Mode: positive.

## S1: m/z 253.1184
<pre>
133.0758=5.2 = C8H9N2+
151.0755=4.9 = C9H11O2+
161.0712=68.8 = C9H9N2O+
175.0753=4.6 = C11H11O2+
175.1117=4.7
189.0662=11.7 = C10H9N2O2+
189.1274=5.9
193.0850=5.0
193.0981=10.1 = C10H13N2O2+
194.1052=7.4
221.0928=99.2 = C11H13N2O3+
221.1157=4.8
235.1330=6.2
253.1201=100.0 = C12H17N2O4+ precursor
</pre>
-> Likely formula C12H16N2O4 ([M+H]+, ion C12H17N2O4+). (p = 0.97). Retention time: 349 s.
Possible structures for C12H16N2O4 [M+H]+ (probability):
  methyl 3-[5-(3-methoxy-3-oxopropyl)pyrazin-2-yl]propanoate, COC(=O)CCc1cnc(CCC(=O)OC)cn1 0.11
  not listed 0.89

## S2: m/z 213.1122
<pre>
93.0701=15.2 = C7H9+
97.0649=10.2 = C6H9O+
107.0857=32.2 = C8H11+
119.0857=16.2 = C9H11+
121.1013=34.5 = C9H13+
123.0806=11.3 = C8H11O+
125.0963=53.5 = C8H13O+
135.0806=20.0 = C9H11O+
139.1119=13.4 = C9H15O+
145.1013=11.9
153.0912=100.0 = C9H13O2+
163.1119=14.1
181.0862=13.9 = C10H13O3+
181.1223=10.5
</pre>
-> Ion formula C11H17O4+; adduct and structure open. (p = 1.00). Retention time: 349 s.

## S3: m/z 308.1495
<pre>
138.0916=5.6 = C8H12NO+
150.0916=29.7 = C9H12NO+
153.0549=5.6 = C8H9O3+
202.1227=8.4 = C13H16NO+
230.1178=15.4 = C14H16NO2+
248.1287=5.7 = C14H18NO3+
258.1129=100.0 = C15H16NO3+
262.1442=5.7 = C15H20NO3+
276.1234=33.2 = C15H18NO4+
290.1400=6.8 = C16H20NO4+
308.1497=76.0 = C16H22NO5+ precursor
</pre>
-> Likely formula C16H21NO5 ([M+H]+, ion C16H22NO5+). (p = 0.91). Retention time: 350 s.

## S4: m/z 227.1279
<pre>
99.0442=19.3 = C5H7O2+
107.0493=12.0 = C7H7O+
121.1013=10.1 = C9H13+
131.0857=6.9 = C10H11+
145.1013=15.7 = C11H13+
149.0963=6.3 = C10H13O+
155.0857=23.3 = C12H11+
163.1120=11.1 = C11H15O+
167.1071=6.4 = C10H15O2+
173.0963=42.7 = C12H13O+
181.1225=22.8 = C11H17O2+
191.1068=100.0 = C12H15O2+
209.1174=20.3 = C12H17O3+
227.1278=21.8 = C12H19O4+ precursor
</pre>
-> Likely formula C12H18O4 ([M+H]+, ion C12H19O4+). (p = 0.92). Retention time: 351 s.

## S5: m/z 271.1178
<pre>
115.0755=28.8 = C6H11O2+
147.1171=4.4 = C11H15+
157.0498=100.0 = C7H9O4+
161.0600=5.8 = C10H9O2+
165.0911=4.4 = C10H13O2+
179.0705=4.4 = C10H11O3+
189.1275=6.5
193.0861=10.0 = C11H13O3+
207.1384=7.4
211.0966=4.3 = C11H15O4+
221.0813=4.8 = C12H13O4+
235.1329=5.0
239.0912=5.1 = C12H15O5+
</pre>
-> Likely formula C13H18O6 ([M+H]+, ion C13H19O6+). (p = 0.87). Retention time: 352 s.

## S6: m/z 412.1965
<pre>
258.1856=83.7 = C17H24NO+
270.1858=33.1 = C18H24NO+
271.1334=34.4 = C17H19O3+
299.1288=35.1 = C18H19O4+
317.1393=46.6 = C18H21O5+
331.1547=57.9 = C19H23O5+
345.1341=35.3 = C19H21O6+
349.1281=27.1 = C18H21O7+
349.1661=28.9
359.1498=55.3 = C20H23O6+
363.1454=31.3
377.1220=32.7
377.1606=100.0 = C20H25O7+
395.1713=66.0 = C20H27O8+
</pre>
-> Ion formula C20H30NO8+; adduct and structure open. (p = 1.00). Retention time: 353 s.

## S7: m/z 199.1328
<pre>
93.0700=28.0 = C7H9+
95.0856=16.8 = C7H11+
105.0700=8.5 = C8H9+
107.0857=18.9 = C8H11+
111.0443=9.5 = C6H7O2+
119.0856=12.0 = C9H11+
121.1013=100.0 = C9H13+
123.0805=86.8 = C8H11O+
135.1169=43.3 = C10H15+
139.0755=13.5 = C8H11O2+
145.1013=14.6 = C11H13+
153.1276=14.2 = C10H17O+
163.1119=79.1 = C11H15O+
181.1224=84.8 = C11H17O2+
</pre>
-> Likely formula C11H18O3 ([M+H]+, ion C11H19O3+). (p = 0.87). Retention time: 353 s.

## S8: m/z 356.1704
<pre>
215.1072=31.0 = C14H15O2+
233.1176=35.2 = C14H17O3+
243.1021=29.1 = C15H15O3+
261.1125=53.4 = C15H17O4+
275.1283=50.5 = C16H19O4+
279.1233=29.9 = C15H19O5+
289.1076=37.0 = C16H17O5+
293.1386=51.8 = C16H21O5+
303.1231=40.7 = C17H19O5+
303.1594=28.5
307.1179=40.2 = C16H19O6+
321.1336=100.0 = C17H21O6+
321.1704=48.6
339.1442=92.2 = C17H23O7+
</pre>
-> Ion formula C17H26NO7+; adduct and structure open. (p = 1.00). Retention time: 353 s.

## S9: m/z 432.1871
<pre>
259.0966=52.3
277.1072=48.5
287.0919=46.7 = C16H15O5+
291.1232=58.3 = C16H19O5+
305.1019=58.5 = C16H17O6+
319.1176=70.5 = C17H19O6+
337.1286=81.2 = C17H21O7+
347.1125=60.0 = C18H19O7+
351.1442=64.6 = C18H23O7+
365.1226=100.0 = C18H21O8+
369.1554=46.0 = C18H25O8+
379.1341=52.2
383.1335=51.5 = C18H23O9+
397.1480=85.7
</pre>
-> Likely formula C19H26O10 ([M+NH4]+, ion C19H30NO10+). (p = 0.95). Retention time: 353 s.

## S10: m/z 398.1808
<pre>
257.1174=34.9 = C16H17O3+
285.1127=35.0 = C17H17O4+
303.1232=50.9 = C17H19O5+
317.1386=55.1 = C18H21O5+
317.1752=34.3
321.1338=28.7 = C17H21O6+
331.1180=37.6 = C18H19O6+
335.1487=51.6 = C18H23O6+
345.1332=43.1 = C19H21O6+
345.1708=36.6
349.1286=39.8 = C18H21O7+
363.1438=100.0 = C19H23O7+
363.1818=43.6
381.1546=81.9 = C19H25O8+
</pre>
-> Likely formula C19H24O8 ([M+NH4]+, ion C19H28NO8+). (p = 1.00). Retention time: 354 s.

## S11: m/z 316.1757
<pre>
149.0599=5.9 = C9H9O2+
175.1120=7.6 = C12H15O+
189.0911=29.1 = C12H13O2+
203.1067=23.6 = C13H15O2+
207.1017=12.6 = C12H15O3+
221.1174=17.0 = C13H17O3+
231.1019=47.6 = C14H15O3+
235.1330=9.3 = C14H19O3+
249.1124=100.0 = C14H17O4+
253.1436=9.5 = C14H21O4+
263.1281=17.7 = C15H19O4+
267.1229=43.8 = C14H19O5+
281.1385=20.8 = C15H21O5+
299.1494=14.1 = C15H23O6+
</pre>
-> Likely formula C15H22O6 ([M+NH4]+, ion C15H26NO6+). (p = 1.00). Retention time: 354 s.

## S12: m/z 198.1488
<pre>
79.0545=13.3 = C6H7+
81.0701=17.1 = C6H9+
93.0700=24.8 = C7H9+
95.0856=15.2 = C7H11+
97.0649=21.7 = C6H9O+
100.0758=11.1 = C5H10NO+
107.0856=31.1 = C8H11+
109.1013=10.8 = C8H13+
135.1169=83.4 = C10H15+
152.1435=78.1 = C10H18N+
153.1275=38.2 = C10H17O+
170.1541=16.8 = C10H20NO+
180.1384=21.4 = C11H18NO+
198.1489=100.0 = C11H20NO2+ precursor
</pre>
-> Ion formula C11H20NO2+; adduct and structure open. (p = 1.00). Retention time: 354 s.

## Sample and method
Source given for the study: environmental samples
Sample metadata: extract: PPL solid-phase extraction; method: laboratory 1; material: algae extract 5% in marine DOM
Dataset: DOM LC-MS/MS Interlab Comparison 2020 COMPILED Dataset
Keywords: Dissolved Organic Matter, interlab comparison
